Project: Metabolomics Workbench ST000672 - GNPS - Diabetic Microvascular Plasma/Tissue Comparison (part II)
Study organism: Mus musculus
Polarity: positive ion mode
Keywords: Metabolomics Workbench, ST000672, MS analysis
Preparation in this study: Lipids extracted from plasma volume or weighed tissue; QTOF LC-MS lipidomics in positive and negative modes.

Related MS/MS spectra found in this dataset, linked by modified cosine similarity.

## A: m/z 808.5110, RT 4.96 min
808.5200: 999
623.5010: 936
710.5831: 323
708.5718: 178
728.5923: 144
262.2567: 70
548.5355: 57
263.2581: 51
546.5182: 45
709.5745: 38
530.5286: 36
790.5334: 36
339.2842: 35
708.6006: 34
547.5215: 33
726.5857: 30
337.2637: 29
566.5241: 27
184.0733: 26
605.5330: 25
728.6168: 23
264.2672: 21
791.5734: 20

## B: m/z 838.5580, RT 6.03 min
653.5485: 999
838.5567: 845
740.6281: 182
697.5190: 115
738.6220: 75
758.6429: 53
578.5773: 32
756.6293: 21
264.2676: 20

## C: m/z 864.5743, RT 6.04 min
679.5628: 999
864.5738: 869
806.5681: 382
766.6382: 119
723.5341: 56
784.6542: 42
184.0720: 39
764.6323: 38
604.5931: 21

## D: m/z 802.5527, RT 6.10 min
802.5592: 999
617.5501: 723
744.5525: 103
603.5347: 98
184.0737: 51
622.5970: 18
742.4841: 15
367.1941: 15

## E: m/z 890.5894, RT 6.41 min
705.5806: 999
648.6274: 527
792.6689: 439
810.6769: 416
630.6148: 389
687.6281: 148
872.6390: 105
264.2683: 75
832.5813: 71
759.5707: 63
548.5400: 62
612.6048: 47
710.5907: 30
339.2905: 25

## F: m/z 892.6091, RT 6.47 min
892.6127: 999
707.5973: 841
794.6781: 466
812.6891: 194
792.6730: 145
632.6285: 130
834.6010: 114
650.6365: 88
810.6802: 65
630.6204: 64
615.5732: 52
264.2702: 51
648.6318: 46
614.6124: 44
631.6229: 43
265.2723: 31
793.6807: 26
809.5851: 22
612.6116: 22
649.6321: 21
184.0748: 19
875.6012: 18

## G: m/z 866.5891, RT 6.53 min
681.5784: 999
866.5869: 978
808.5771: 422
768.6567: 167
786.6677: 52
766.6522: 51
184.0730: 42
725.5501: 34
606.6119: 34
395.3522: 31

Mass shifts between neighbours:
C = D +C5H2 (62.0216)
G = C +H2 (2.0148)
C = B +C2H2 (26.0163)
F = C +C2H4 (28.0348)
C = A +C4H8 (56.0632)
F = E +H2 (2.0197)

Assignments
D: phosphatidylserine; PS 37:2; C43H80NO10P; [M+H]+.
C: phosphatidylserine; PS 42:6; C48H82NO10P; [M+H]+.
G: Level 3: PS 42:5 | C48H84NO10P | [M+H]+.
B: Fragments are those of a phosphatidylserine. Mass fits PS 40:5, C46H80NO10P, as [M+H]+.
F: Level 3: PS 44:6 | C50H86NO10P | [M+H]+.
A: Level 3: PS 38:6 | C44H74NO10P | [M+H]+.
E: Level 3: PS 44:7 | C50H84NO10P | [M+H]+. Only the total of carbons and double bonds is known.
